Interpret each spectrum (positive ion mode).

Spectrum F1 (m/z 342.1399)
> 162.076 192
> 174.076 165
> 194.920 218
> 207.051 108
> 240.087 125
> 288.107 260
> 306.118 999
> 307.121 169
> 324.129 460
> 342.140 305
C12H24NO10+; most likely C12H23NO10 as [M+H]+. No structure assigned. Confidence 0.95. Eluted at 0.2 min.
Peak assignments: 162.076 C6H12NO4+ loss of C6H12O6 | 174.076 C7H12NO4+ loss of C5H12O6 | 207.051 C7H11O7+ loss of C5H13NO3 | 240.087 C11H14NO5+ loss of CH10O5 | 288.107 C12H18NO7+ loss of 3 H2O | 306.118 C12H20NO8+ loss of 2 H2O | 324.129 C12H22NO9+ loss of H2O | 342.140 C12H24NO10+ precursor

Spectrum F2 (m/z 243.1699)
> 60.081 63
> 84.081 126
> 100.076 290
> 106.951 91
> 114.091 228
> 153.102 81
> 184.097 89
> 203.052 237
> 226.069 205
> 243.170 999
Ion formula C12H23N2O3+; adduct and structure open. Confidence 0.91. Eluted at 0.3 min.
Peak assignments: 60.081 C3H10N+ loss of C9H13NO3 | 84.081 C5H10N+ loss of C7H13NO3 | 100.076 C5H10NO+ loss of C7H13NO2 | 114.091 C6H12NO+ loss of C6H11NO2 | 153.102 C8H13N2O+ loss of C4H10O2 | 184.097 C9H14NO3+ loss of C3H9N | 243.170 C12H23N2O3+ precursor

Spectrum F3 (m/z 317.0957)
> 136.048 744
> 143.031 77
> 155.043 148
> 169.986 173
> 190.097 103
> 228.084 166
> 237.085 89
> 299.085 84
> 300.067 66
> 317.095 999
C10H18N2NaO8+; most likely C10H18N2O8 as [M+Na]+. No structure assigned. Confidence 0.99. Eluted at 0.3 min.
Peak assignments: 143.031 C4H8NaO4+ loss of C6H10N2O4 | 155.043 C4H8N2NaO3+ loss of C6H10O5 | 228.084 C8H15NNaO5+ loss of C2H3NO3 | 237.085 C9H14N2NaO4+ loss of CH4O4 | 299.085 C10H16N2NaO7+ loss of H2O | 317.095 C10H18N2NaO8+ precursor
Structure candidates for C10H18N2O8 [M+Na]+, most likely first: NC(=O)CC(NC(C=O)C(O)C(O)C(O)CO)C(=O)O (in silico): 0.09 | NC(=O)CC(NC1OC(CO)C(O)C(O)C1O)C(=O)O: 0.06 | NC(=O)CC(N=CC(O)C(O)C(O)C(O)CO)C(=O)O: 0.05 | NC(=O)CC(NC1(CO)OC(CO)C(O)C1O)C(=O)O: 0.04 | NC(CC(=O)NC1OC(CO)C(O)C(O)C1O)C(=O)O: 0.03 | none of these: 0.73

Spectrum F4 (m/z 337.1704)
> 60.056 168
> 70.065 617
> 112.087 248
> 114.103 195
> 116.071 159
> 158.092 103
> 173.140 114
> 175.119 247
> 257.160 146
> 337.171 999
C12H25N4O7+; most likely C12H24N4O7 as [M+H]+. No structure assigned. Confidence 0.99. Eluted at 0.3 min.
Peak assignments: 70.065 C4H8N+ | 112.087 C5H10N3+ | 114.103 C5H12N3+ | 116.071 C5H10NO2+ | 158.092 C6H12N3O2+ loss of C6H13NO5 | 173.140 C7H17N4O+ loss of C5H8O6 | 175.119 C6H15N4O2+ loss of C6H10O5 | 257.160 C11H21N4O3+ loss of CH4O4 | 337.171 C12H25N4O7+ precursor
Structure candidates for C12H24N4O7 [M+H]+, most likely first: N2-Fructopyranosylarginine, N=C(N)NCCCC(NCC1(O)OCC(O)C(O)C1O)C(=O)O: 0.22 | NC(N)=NCCCC(NCC(=O)C(O)C(O)C(O)CO)C(=O)O: 0.09 | NC(N)=NCCCC(NC1C(O)OC(CO)C(O)C1O)C(=O)O: 0.05 | none of these: 0.64

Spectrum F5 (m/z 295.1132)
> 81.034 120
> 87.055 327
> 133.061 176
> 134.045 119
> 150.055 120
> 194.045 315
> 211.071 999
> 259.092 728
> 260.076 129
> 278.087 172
C10H19N2O8+; most likely C10H18N2O8 as [M+H]+. No structure assigned. Class: Carboxylic acids and derivatives. Confidence 0.96. Eluted at 0.3 min.
Peak assignments: 81.034 C5H5O+ | 87.055 C3H7N2O+ | 133.061 C4H9N2O3+ loss of C6H10O5 | 134.045 C4H8NO4+ loss of C6H11NO4 | 150.055 C8H8NO2+ loss of C2H11NO6 | 194.045 C9H8NO4+ loss of CH11NO4 | 211.071 C9H11N2O4+ loss of CH8O4 | 259.092 C10H15N2O6+ loss of 2 H2O | 260.076 C10H14NO7+ loss of H2O + NH3 | 278.087 C10H16NO8+ loss of NH3
Structure candidates for C10H18N2O8 [M+H]+, most likely first: Fructose-asparagine, NC(=O)CC(NCC(=O)C(O)C(O)C(O)CO)C(=O)O: 0.31 | NC(=O)CC(NCC1(O)OCC(O)C(O)C1O)C(=O)O: 0.04 | NC(=O)CC(NC(C=O)C(O)C(O)C(O)CO)C(=O)O (in silico): 0.04 | none of these: 0.61

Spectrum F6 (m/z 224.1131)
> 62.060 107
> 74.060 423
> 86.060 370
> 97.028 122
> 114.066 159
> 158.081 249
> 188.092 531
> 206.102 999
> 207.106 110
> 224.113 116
Level 3: related to the [M+H]+ ion of a known compound, CC(NC(C=O)C(O)C(O)C(O)CO)C(O)O, with -CH2O (-30.0106 Da). Likely C8H17NO6, observed as [M+H]+. The scaffold is a hypothesis. Eluted at 0.3 min.
Peak assignments: 62.060 C2H8NO+ loss of C6H10O5 | 74.060 C3H8NO+ loss of C5H10O5 | 86.060 C4H8NO+ loss of C4H10O5 | 97.028 C5H5O2+ loss of C3H13NO4 | 158.081 C7H12NO3+ loss of CH6O3 | 188.092 C8H14NO4+ loss of 2 H2O | 206.102 C8H16NO5+ loss of H2O | 224.113 C8H18NO6+ precursor

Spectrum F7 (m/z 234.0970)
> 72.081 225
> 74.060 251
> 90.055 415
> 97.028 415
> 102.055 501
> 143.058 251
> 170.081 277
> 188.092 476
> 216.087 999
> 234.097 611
Ion formula C9H16NO6+; adduct and structure open. Confidence 1.00. Eluted at 0.3 min.
Peak assignments: 72.081 C4H10N+ loss of C5H6O6 | 74.060 C3H8NO+ loss of C6H8O5 | 90.055 C3H8NO2+ loss of C6H8O4 | 97.028 C5H5O2+ loss of C4H11NO4 | 102.055 C4H8NO2+ loss of C5H8O4 | 170.081 C8H12NO3+ loss of CH2O2 + H2O | 188.092 C8H14NO4+ loss of CH2O2 | 216.087 C9H14NO5+ loss of H2O | 234.097 C9H16NO6+ precursor

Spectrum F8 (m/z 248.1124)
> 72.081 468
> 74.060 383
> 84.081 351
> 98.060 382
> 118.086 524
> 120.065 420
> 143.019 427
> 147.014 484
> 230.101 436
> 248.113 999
C10H18NO6+; most likely C10H17NO6 as [M+H]+. No structure assigned. Confidence 0.97. Eluted at 0.3 min.
Peak assignments: 72.081 C4H10N+ loss of C6H8O6 | 74.060 C3H8NO+ loss of C7H10O5 | 84.081 C5H10N+ loss of C5H8O6 | 98.060 C5H8NO+ loss of C5H10O5 | 118.086 C5H12NO2+ loss of C5H6O4 | 120.065 C4H10NO3+ loss of C6H8O3 | 230.101 C10H16NO5+ loss of H2O | 248.113 C10H18NO6+ precursor

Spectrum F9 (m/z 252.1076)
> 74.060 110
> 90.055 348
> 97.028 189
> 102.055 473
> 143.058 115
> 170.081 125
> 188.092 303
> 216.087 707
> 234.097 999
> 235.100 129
C9H18NO7+; most likely C9H17NO7 as [M+H]+. No structure assigned. Confidence 0.99. Eluted at 0.3 min.
Peak assignments: 74.060 C3H8NO+ loss of C6H10O6 | 90.055 C3H8NO2+ loss of C6H10O5 | 97.028 C5H5O2+ loss of C4H13NO5 | 102.055 C4H8NO2+ loss of C5H10O5 | 170.081 C8H12NO3+ loss of CH6O4 | 188.092 C8H14NO4+ loss of CH2O2 + H2O | 216.087 C9H14NO5+ loss of 2 H2O | 234.097 C9H16NO6+ loss of H2O
Structure candidates for C9H17NO7 [M+H]+, most likely first: N-(1-Deoxy-1-fructosyl)alanine, CC(NCC1(O)OC(CO)C(O)C1O)C(=O)O: 0.17 | N-(1-deoxy-fructopyranos-1-yl)-alanine betaine, CC(NCC1(O)OCC(O)C(O)C1O)C(=O)O: 0.11 | CC(NCC(=O)C(O)C(O)C(O)CO)C(=O)O: 0.06 | CC(NC(C=O)C(O)C(O)C(O)CO)C(=O)O: 0.04 | CC(NC1(CO)OCC(O)C(O)C1O)C(=O)O: 0.04 | none of these: 0.58

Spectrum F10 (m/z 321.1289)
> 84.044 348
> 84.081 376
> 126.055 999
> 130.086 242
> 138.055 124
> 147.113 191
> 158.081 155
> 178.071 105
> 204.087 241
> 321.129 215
C12H21N2O8+; most likely C12H20N2O8 as [M+H]+. No structure assigned. Confidence 0.98. Eluted at 0.3 min.
Peak assignments: 84.044 C4H6NO+ | 84.081 C5H10N+ | 126.055 C6H8NO2+ loss of C6H13NO6 | 130.086 C6H12NO2+ loss of C6H9NO6 | 138.055 C7H8NO2+ loss of C5H13NO6 | 147.113 C6H15N2O2+ loss of C6H6O6 | 158.081 C7H12NO3+ loss of C5H9NO5 | 178.071 C6H12NO5+ loss of C6H9NO3 | 204.087 C8H14NO5+ loss of C4H7NO3 | 321.129 C12H21N2O8+ precursor

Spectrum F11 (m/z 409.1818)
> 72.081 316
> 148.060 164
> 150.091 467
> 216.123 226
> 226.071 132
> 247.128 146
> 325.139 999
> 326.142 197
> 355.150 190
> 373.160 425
C16H29N2O10+; most likely C16H28N2O10 as [M+H]+. No structure assigned. Confidence 0.95. Eluted at 0.4 min.
Peak assignments: 72.081 C4H10N+ | 148.060 C5H10NO4+ | 150.091 C9H12NO+ | 216.123 C10H18NO4+ loss of C6H11NO6 | 247.128 C10H19N2O5+ loss of C6H10O5 | 325.139 C15H21N2O6+ loss of CH8O4 | 355.150 C16H23N2O7+ loss of 3 H2O | 373.160 C16H25N2O8+ loss of 2 H2O
Structure candidates for C16H28N2O10 [M+H]+, most likely first: N-(1-deoxyfructos-1-yl)-valyl-glutamate, CC(C)C(NCC1(O)OCC(O)C(O)C1O)C(=O)NC(CCC(=O)O)C(=O)O: 0.11 | N-(1-deoxyfructos-1-yl)-isoleucyl-aspartate, CCC(C)C(NCC1(O)OCC(O)C(O)C1O)C(=O)NC(CC(=O)O)C(=O)O: 0.03 | CC(C)C(NCC(=O)C(O)C(O)C(O)CO)C(=O)NC(CCC(=O)O)C(=O)O (in silico): 0.03 | none of these: 0.83

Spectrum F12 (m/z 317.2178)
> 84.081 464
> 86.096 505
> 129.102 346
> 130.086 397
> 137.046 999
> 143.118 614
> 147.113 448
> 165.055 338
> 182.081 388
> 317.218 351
C14H29N4O4+; most likely C14H28N4O4 as [M+H]+. No structure assigned. Confidence 0.99. Eluted at 0.4 min.
Peak assignments: 84.081 C5H10N+ | 86.096 C5H12N+ | 129.102 C6H13N2O+ loss of C8H16N2O3 | 130.086 C6H12NO2+ loss of C8H17N3O2 | 137.046 C5H5N4O+ loss of C9H24O3 | 143.118 C7H15N2O+ loss of C7H14N2O3 | 147.113 C6H15N2O2+ loss of C8H14N2O2 | 165.055 C9H9O3+ loss of C5H20N4O | 317.218 C14H29N4O4+ precursor
Structure candidates for C14H28N4O4 [M+H]+, most likely first: glycylisoleucyllysine, CCC(C)C(NC(=O)CN)C(=O)NC(CCCCN)C(=O)O: 0.06 | leucylglycyllysine, CC(C)CC(N)C(=O)NCC(=O)NC(CCCCN)C(=O)O: 0.03 | isoleucylglycyllysine, CCC(C)C(N)C(=O)NCC(=O)NC(CCCCN)C(=O)O: 0.03 | none of these: 0.88

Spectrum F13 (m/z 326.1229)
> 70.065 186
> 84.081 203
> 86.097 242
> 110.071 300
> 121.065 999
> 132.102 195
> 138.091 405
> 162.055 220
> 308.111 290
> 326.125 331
Ion formula C15H20NO7+; adduct and structure open. Confidence 0.98. Eluted at 0.4 min.
Peak assignments: 70.065 C4H8N+ | 84.081 C5H10N+ | 86.097 C5H12N+ | 121.065 C8H9O+ | 132.102 C6H14NO2+ loss of C9H6O5 | 138.091 C8H12NO+ loss of C7H8O6 | 162.055 C9H8NO2+ loss of C6H12O5 | 308.111 C15H18NO6+ loss of H2O | 326.125 C15H20NO7+ precursor

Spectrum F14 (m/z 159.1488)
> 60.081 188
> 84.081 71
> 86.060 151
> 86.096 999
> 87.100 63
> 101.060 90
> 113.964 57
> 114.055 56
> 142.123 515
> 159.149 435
Level 3: C8H18N2O | [M+H]+ | C3:0 Cadaverine or isomer | CCC(=O)NCCCCCN. Eluted at 0.4 min.
Peak assignments: 60.081 C3H10N+ loss of C5H9NO | 84.081 C5H10N+ loss of C3H9NO | 86.060 C4H8NO+ loss of C4H11N | 86.096 C5H12N+ loss of C3H7NO | 142.123 C8H16NO+ loss of NH3 | 159.149 C8H19N2O+ precursor

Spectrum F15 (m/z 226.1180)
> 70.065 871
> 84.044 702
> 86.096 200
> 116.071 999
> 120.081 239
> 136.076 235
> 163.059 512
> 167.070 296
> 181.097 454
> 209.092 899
C10H16N3O3+; most likely C10H15N3O3 as [M+H]+. No structure assigned. Class: Carboxylic acids and derivatives. Confidence 0.92. Eluted at 0.5 min.
Peak assignments: 70.065 C4H8N+ loss of C6H8N2O3 | 84.044 C4H6NO+ loss of C6H10N2O2 | 86.096 C5H12N+ loss of C5H4N2O3 | 116.071 C5H10NO2+ loss of C5H6N2O | 120.081 C8H10N+ loss of C2H6N2O3 | 136.076 C8H10NO+ loss of C2H6N2O2 | 167.070 C9H11O3+ loss of CH5N3 | 181.097 C9H13N2O2+ loss of CH3NO | 209.092 C10H13N2O3+ loss of NH3
Structure candidates for C10H15N3O3 [M+H]+, most likely first: NC(=O)C1CCCN1C(=O)C1CCC(=O)N1: 0.36 | 5-oxo-N-(pyrrolidine-2-carbonyl)pyrrolidine-2-carboxamide, O=C1CCC(C(=O)NC(=O)C2CCCN2)N1: 0.30 | NC(=O)C1CCC(=O)N2CCCC2C(=O)N1: 0.05 | none of these: 0.29

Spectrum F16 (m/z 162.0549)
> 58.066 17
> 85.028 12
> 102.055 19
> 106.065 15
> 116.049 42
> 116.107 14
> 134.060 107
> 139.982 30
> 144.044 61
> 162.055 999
Ion formula C9H8NO2+; adduct and structure open. Confidence 1.00. Eluted at 0.5 min.
Peak assignments: 85.028 C4H5O2+ loss of C5H3N | 106.065 C7H8N+ loss of C2O2 | 116.049 C8H6N+ loss of CH2O2 | 134.060 C8H8NO+ loss of CO | 144.044 C9H6NO+ loss of H2O | 162.055 C9H8NO2+ precursor

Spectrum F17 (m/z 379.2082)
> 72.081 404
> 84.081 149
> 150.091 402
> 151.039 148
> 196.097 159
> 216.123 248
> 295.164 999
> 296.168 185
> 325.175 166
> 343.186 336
C16H31N2O8+; most likely C16H30N2O8 as [M+H]+. No structure assigned. Confidence 0.96. Eluted at 0.5 min.
Peak assignments: 72.081 C4H10N+ | 84.081 C5H10N+ | 150.091 C9H12NO+ | 151.039 C8H7O3+ | 196.097 C10H14NO3+ loss of C6H17NO5 | 216.123 C10H18NO4+ loss of C6H13NO4 | 295.164 C15H23N2O4+ loss of CH8O4 | 325.175 C16H25N2O5+ loss of 3 H2O | 343.186 C16H27N2O6+ loss of 2 H2O
Structure candidates for C16H30N2O8 [M+H]+, most likely first: CC(C)C(NC(=O)C(NCC(=O)C(O)C(O)C(O)CO)C(C)C)C(=O)O (in silico): 0.12 | CC(C)C(NC(=O)C(NCC1(O)OC(CO)C(O)C1O)C(C)C)C(=O)O (in silico): 0.04 | none of these: 0.84

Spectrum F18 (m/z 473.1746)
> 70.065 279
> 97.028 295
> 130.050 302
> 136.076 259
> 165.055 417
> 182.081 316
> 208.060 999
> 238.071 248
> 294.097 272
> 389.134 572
C20H29N2O11+; most likely C20H28N2O11 as [M+H]+. No structure assigned. Confidence 0.97. Eluted at 0.6 min.
Peak assignments: 70.065 C4H8N+ | 97.028 C5H5O2+ | 130.050 C5H8NO3+ | 136.076 C8H10NO+ | 165.055 C9H9O3+ | 182.081 C9H12NO3+ | 208.060 C10H10NO4+ | 238.071 C11H12NO5+ | 294.097 C14H16NO6+ loss of C6H13NO5 | 389.134 C19H21N2O7+ loss of CH8O4
Structure candidates for C20H28N2O11 [M+H]+, most likely first: O=C(CCC(NCC(=O)C(O)C(O)C(O)CO)C(=O)O)NC(Cc1ccc(O)cc1)C(=O)O (in silico): 0.12 | none of these: 0.88

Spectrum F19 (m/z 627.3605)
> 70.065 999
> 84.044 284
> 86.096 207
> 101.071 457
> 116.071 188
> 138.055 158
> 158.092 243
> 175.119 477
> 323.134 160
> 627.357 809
C26H47N10O8+; most likely C26H46N10O8 as [M+H]+. No structure assigned. Confidence 0.96. Eluted at 0.6 min.
Peak assignments: 70.065 C4H8N+ | 84.044 C4H6NO+ | 86.096 C5H12N+ | 101.071 C4H9N2O+ | 116.071 C5H10NO2+ | 138.055 C7H8NO2+ | 158.092 C6H12N3O2+ | 175.119 C6H15N4O2+ | 627.357 C26H47N10O8+ precursor

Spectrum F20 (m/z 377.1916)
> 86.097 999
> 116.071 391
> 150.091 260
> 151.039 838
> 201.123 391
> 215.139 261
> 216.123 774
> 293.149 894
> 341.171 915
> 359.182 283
C16H29N2O8+; most likely C16H28N2O8 as [M+H]+. No structure assigned. Confidence 0.92. Eluted at 0.6 min.
Peak assignments: 86.097 C5H12N+ | 116.071 C5H10NO2+ | 150.091 C9H12NO+ | 151.039 C8H7O3+ | 201.123 C9H17N2O3+ loss of C7H12O5 | 215.139 C10H19N2O3+ loss of C6H10O5 | 216.123 C10H18NO4+ loss of C6H11NO4 | 293.149 C15H21N2O4+ loss of CH8O4 | 341.171 C16H25N2O6+ loss of 2 H2O | 359.182 C16H27N2O7+ loss of H2O

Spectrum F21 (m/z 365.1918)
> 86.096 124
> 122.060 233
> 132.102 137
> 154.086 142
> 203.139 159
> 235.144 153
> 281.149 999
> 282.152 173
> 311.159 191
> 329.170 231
C15H29N2O8+; most likely C15H28N2O8 as [M+H]+. No structure assigned. Confidence 0.95. Eluted at 0.6 min.
Peak assignments: 86.096 C5H12N+ | 122.060 C7H8NO+ | 132.102 C6H14NO2+ | 154.086 C8H12NO2+ | 203.139 C9H19N2O3+ loss of C6H10O5 | 235.144 C13H19N2O2+ loss of C2H10O6 | 281.149 C14H21N2O4+ loss of CH8O4 | 311.159 C15H23N2O5+ loss of 3 H2O | 329.170 C15H25N2O6+ loss of 2 H2O

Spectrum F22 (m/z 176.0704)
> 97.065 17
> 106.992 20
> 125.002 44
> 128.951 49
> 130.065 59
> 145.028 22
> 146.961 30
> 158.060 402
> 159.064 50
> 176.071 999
C10H10NO2+; most likely C10H9NO2 as [M+H]+. No structure assigned. Confidence 0.94. Eluted at 0.7 min.
Peak assignments: 130.065 C9H8N+ loss of CH2O2 | 145.028 C9H5O2+ loss of CH5N | 158.060 C10H8NO+ loss of H2O | 176.071 C10H10NO2+ precursor

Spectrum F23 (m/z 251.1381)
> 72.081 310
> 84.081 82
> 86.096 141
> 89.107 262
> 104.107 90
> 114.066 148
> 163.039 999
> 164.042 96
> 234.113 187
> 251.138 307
[M+H]+ of C13H18N2O3. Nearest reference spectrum Caffeoyl putrescin, NCCCCNC(=O)C=Cc1ccc(O)c(O)c1; the fit is partial, so an isomer is as likely. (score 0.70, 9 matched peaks). Eluted at 0.7 min.
Peak assignments: 72.081 C4H10N+ loss of C9H9NO3 | 89.107 C4H13N2+ loss of C9H6O3 | 163.039 C9H7O3+ loss of C4H12N2 | 234.113 C13H16NO3+ loss of NH3 | 251.138 C13H19N2O3+ precursor

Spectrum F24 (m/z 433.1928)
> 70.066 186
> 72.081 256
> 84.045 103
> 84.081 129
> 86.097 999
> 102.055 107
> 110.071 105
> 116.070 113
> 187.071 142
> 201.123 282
C17H29N4O9+; most likely C17H28N4O9 as [M+H]+. No structure assigned. Confidence 0.92. Eluted at 0.8 min.
Peak assignments: 70.066 C4H8N+ | 72.081 C4H10N+ | 84.045 C4H6NO+ | 84.081 C5H10N+ | 86.097 C5H12N+ | 102.055 C4H8NO2+ | 110.071 C5H8N3+ | 116.070 C5H10NO2+ | 187.071 C7H11N2O4+ | 201.123 C9H17N2O3+

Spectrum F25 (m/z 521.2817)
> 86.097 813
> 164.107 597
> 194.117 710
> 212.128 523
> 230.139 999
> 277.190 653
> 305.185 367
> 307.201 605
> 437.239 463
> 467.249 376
C22H41N4O10+; most likely C22H40N4O10 as [M+H]+. No structure assigned. Confidence 0.90. Eluted at 0.9 min.
Peak assignments: 86.097 C5H12N+ | 164.107 C10H14NO+ | 194.117 C11H16NO2+ | 212.128 C11H18NO3+ | 230.139 C11H20NO4+ | 277.190 C16H25N2O2+ | 307.201 C17H27N2O3+ | 467.249 C22H35N4O7+ loss of 3 H2O

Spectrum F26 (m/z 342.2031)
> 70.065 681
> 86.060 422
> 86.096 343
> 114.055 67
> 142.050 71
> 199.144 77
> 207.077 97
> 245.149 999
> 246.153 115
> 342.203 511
C16H28N3O5+; most likely C16H27N3O5 as [M+H]+. No structure assigned. Class: Carboxylic acids and derivatives. Confidence 0.98. Eluted at 0.9 min.
Peak assignments: 70.065 C4H8N+ | 86.060 C4H8NO+ | 86.096 C5H12N+ | 114.055 C5H8NO2+ | 142.050 C6H8NO3+ | 199.144 C10H19N2O2+ loss of C6H9NO3 | 245.149 C11H21N2O4+ loss of C5H7NO | 342.203 C16H28N3O5+ precursor
Structure candidates for C16H27N3O5 [M+H]+, most likely first: CCC(C)C(NC(=O)C1CC(O)CN1C(=O)C1CCCN1)C(=O)O (in silico): 0.09 | CC(C)CC(NC(=O)C1CC(O)CN1C(=O)C1CCCN1)C(=O)O (in silico): 0.05 | none of these: 0.86

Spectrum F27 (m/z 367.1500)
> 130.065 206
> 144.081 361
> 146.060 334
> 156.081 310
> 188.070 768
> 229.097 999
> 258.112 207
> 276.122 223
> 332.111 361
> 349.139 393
[M+H]+ of C17H22N2O7. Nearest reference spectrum 1-beta-D-Glucopyranosyl-L-tryptophan, NC(Cc1cn(C2OC(CO)C(O)C(O)C2O)c2ccccc12)C(=O)O; the fit is partial, so an isomer is as likely. Eluted at 1.0 min.
Peak assignments: 130.065 C9H8N+ | 144.081 C10H10N+ | 146.060 C9H8NO+ | 156.081 C11H10N+ | 188.070 C11H10NO2+ loss of C6H13NO5 | 229.097 C13H13N2O2+ loss of C4H10O5 | 258.112 C15H16NO3+ loss of C2H7NO4 | 276.122 C15H18NO4+ loss of C2H5NO3 | 332.111 C17H18NO6+ loss of H2O + NH3

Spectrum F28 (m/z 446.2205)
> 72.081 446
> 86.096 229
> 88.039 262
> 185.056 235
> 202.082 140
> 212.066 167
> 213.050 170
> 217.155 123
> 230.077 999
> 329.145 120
C18H32N5O8+; most likely C18H31N5O8 as [M+H]+. No structure assigned. Confidence 0.98. Eluted at 1.0 min.
Peak assignments: 72.081 C4H10N+ | 86.096 C5H12N+ | 88.039 C3H6NO2+ | 185.056 C7H9N2O4+ | 202.082 C7H12N3O4+ | 212.066 C8H10N3O4+ | 213.050 C8H9N2O5+ | 217.155 C10H21N2O3+ | 230.077 C8H12N3O5+ | 329.145 C13H21N4O6+ loss of C5H11NO2
Structure candidates for C18H31N5O8 [M+H]+, most likely first: CC(C)C(NC(=O)C(NC(=O)C(CC(N)=O)NC(=O)C(N)CC(=O)O)C(C)C)C(=O)O (in silico): 0.18 | none of these: 0.82

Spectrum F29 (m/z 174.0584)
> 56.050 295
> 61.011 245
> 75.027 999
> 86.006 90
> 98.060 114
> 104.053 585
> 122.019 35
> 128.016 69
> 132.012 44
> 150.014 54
Ion formula C7H12NO2S+; adduct and structure open. Confidence 1.00. Eluted at 1.1 min.
Peak assignments: 56.050 C3H6N+ loss of C4H6O2S | 61.011 C2H5S+ loss of C5H7NO2 | 75.027 C3H7S+ loss of C4H5NO2 | 86.006 C3H4NS+ loss of C4H8O2 | 98.060 C5H8NO+ loss of C2H4OS | 104.053 C4H10NS+ loss of C3H2O2 | 128.016 C5H6NOS+ loss of C2H6O | 132.012 C4H6NO2S+ loss of C3H6

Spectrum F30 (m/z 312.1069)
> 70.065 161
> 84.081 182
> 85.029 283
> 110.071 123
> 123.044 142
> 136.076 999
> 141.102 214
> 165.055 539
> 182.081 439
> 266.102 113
C14H18NO7+; most likely C14H17NO7 as [M+H]+. No structure assigned. Confidence 0.96. Eluted at 1.2 min.
Peak assignments: 70.065 C4H8N+ | 84.081 C5H10N+ | 85.029 C4H5O2+ | 123.044 C7H7O2+ loss of C7H11NO5 | 136.076 C8H10NO+ loss of C6H8O6 | 165.055 C9H9O3+ loss of C5H9NO4 | 182.081 C9H12NO3+ loss of C5H6O4 | 266.102 C13H16NO5+ loss of CH2O2
Structure candidates for C14H17NO7 [M+H]+, most likely first: O=C(CCC(O)C(=O)O)NC(Cc1ccc(O)cc1)C(=O)O (in silico): 0.15 | none of these: 0.85

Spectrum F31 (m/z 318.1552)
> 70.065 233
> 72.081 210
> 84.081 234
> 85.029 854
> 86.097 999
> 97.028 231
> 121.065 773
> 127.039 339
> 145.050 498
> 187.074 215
Ion formula C14H24NO7+; adduct and structure open. Confidence 1.00. Eluted at 1.2 min.
Peak assignments: 85.029 C4H5O2+ | 97.028 C5H5O2+ | 121.065 C8H9O+ loss of C6H15NO6 | 127.039 C6H7O3+ loss of C8H17NO4 | 145.050 C6H9O4+ loss of C8H15NO3 | 187.074 C12H11O2+ loss of C2H13NO5

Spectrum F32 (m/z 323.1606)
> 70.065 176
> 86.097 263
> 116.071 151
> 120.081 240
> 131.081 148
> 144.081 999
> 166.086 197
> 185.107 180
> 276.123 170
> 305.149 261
C16H23N2O5+; most likely C16H22N2O5 as [M+H]+. No structure assigned. Confidence 0.96. Eluted at 1.2 min.
Peak assignments: 70.065 C4H8N+ | 86.097 C5H12N+ | 116.071 C5H10NO2+ | 120.081 C8H10N+ | 131.081 C5H11N2O2+ loss of C11H12O3 | 144.081 C10H10N+ loss of C6H13NO5 | 166.086 C9H12NO2+ loss of C7H11NO3 | 185.107 C12H13N2+ loss of C4H10O5 | 276.123 C15H18NO4+ loss of CH5NO | 305.149 C16H21N2O4+ loss of H2O

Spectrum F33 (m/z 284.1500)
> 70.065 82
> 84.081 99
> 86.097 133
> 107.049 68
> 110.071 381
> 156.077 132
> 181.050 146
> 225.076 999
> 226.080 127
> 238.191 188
C14H22NO5+; most likely C14H22NO5 as [M]+. No structure assigned. Confidence 0.91. Eluted at 1.3 min.
Peak assignments: 70.065 C4H8N+ | 84.081 C5H10N+ | 86.097 C5H12N+ loss of C9H10O5 | 107.049 C7H7O+ loss of C7H15NO4 | 181.050 C9H9O4+ loss of C5H13NO | 225.076 C11H13O5+ loss of C3H9N
Structure candidates for C14H22NO5 [M]+, most likely first: COc1cc(C(=O)OCC[N+](C)(C)C)cc(OC)c1O (in silico): 0.21 | none of these: 0.79

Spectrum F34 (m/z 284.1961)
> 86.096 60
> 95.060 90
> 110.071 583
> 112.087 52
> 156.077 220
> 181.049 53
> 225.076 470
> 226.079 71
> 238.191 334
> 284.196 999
C14H26N3O3+; most likely C14H25N3O3 as [M+H]+. No structure assigned. Confidence 0.91. Eluted at 1.3 min.
Peak assignments: 86.096 C5H12N+ loss of C9H14N2O3 | 95.060 C5H7N2+ loss of C9H19NO3 | 110.071 C5H8N3+ loss of C9H18O3 | 112.087 C5H10N3+ loss of C9H16O3 | 156.077 C6H10N3O2+ loss of C8H16O | 238.191 C13H24N3O+ loss of CH2O2 | 284.196 C14H26N3O3+ precursor
Structure candidates for C14H25N3O3 [M+H]+, most likely first: CCCCCCCC(O)NC(Cc1cnc[nH]1)C(=O)O (in silico): 0.13 | none of these: 0.87

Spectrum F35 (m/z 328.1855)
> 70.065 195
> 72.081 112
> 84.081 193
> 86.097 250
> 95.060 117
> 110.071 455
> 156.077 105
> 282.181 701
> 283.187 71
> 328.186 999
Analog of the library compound (CCCCCCCCC(=O)NC(Cc1c[nH]cn1)C(=O)O); mass difference +31.9898, +O2. Likely C15H25N3O5, observed as [M+H]+. The scaffold is a hypothesis. Eluted at 1.3 min.
Peak assignments: 70.065 C4H8N+ | 72.081 C4H10N+ | 84.081 C5H10N+ | 86.097 C5H12N+ | 95.060 C5H7N2+ | 110.071 C5H8N3+ | 156.077 C6H10N3O2+ loss of C9H16O3 | 282.181 C14H24N3O3+ loss of CH2O2 | 328.186 C15H26N3O5+ precursor

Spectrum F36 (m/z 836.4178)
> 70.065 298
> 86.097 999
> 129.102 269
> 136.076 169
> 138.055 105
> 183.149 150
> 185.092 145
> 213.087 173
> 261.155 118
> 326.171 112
C37H58N9O13+; most likely C37H57N9O13 as [M+H]+. No structure assigned. Confidence 0.91. Eluted at 1.4 min.
Peak assignments: 70.065 C4H8N+ | 86.097 C5H12N+ | 129.102 C6H13N2O+ | 136.076 C8H10NO+ | 138.055 C7H8NO2+ | 183.149 C10H19N2O+ | 185.092 C8H13N2O3+
Structure candidates for C37H57N9O13 [M+H]+, most likely first: CCC(C)C(NC(=O)C1CCCN1C(=O)C(N)CC(=O)O)C(=O)NC(Cc1ccc(O)cc1)C(=O)NC(CO)C(=O)NC(CC(N)=O)C(=O)NC(CCCCN)C(=O)O (in silico): 0.10 | none of these: 0.90

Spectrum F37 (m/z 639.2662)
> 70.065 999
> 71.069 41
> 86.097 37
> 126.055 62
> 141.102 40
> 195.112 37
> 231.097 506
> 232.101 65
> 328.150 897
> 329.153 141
No annotation. Eluted at 1.4 min.

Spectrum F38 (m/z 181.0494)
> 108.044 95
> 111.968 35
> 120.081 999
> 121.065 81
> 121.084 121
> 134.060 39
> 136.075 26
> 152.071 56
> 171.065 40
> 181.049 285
Unassigned. Eluted at 1.4 min.

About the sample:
Species: Mus musculus
Instrument: Q Exactive
Study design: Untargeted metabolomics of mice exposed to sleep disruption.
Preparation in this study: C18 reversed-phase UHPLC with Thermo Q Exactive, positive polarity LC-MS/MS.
Run details: strain: C57BL/6N; treatment: sleep disruption (group not specified); method: C18 reversed-phase UHPLC, positive mode, Q Exactive
Study: ONR MouseStudy
Keywords: Sleep disruption
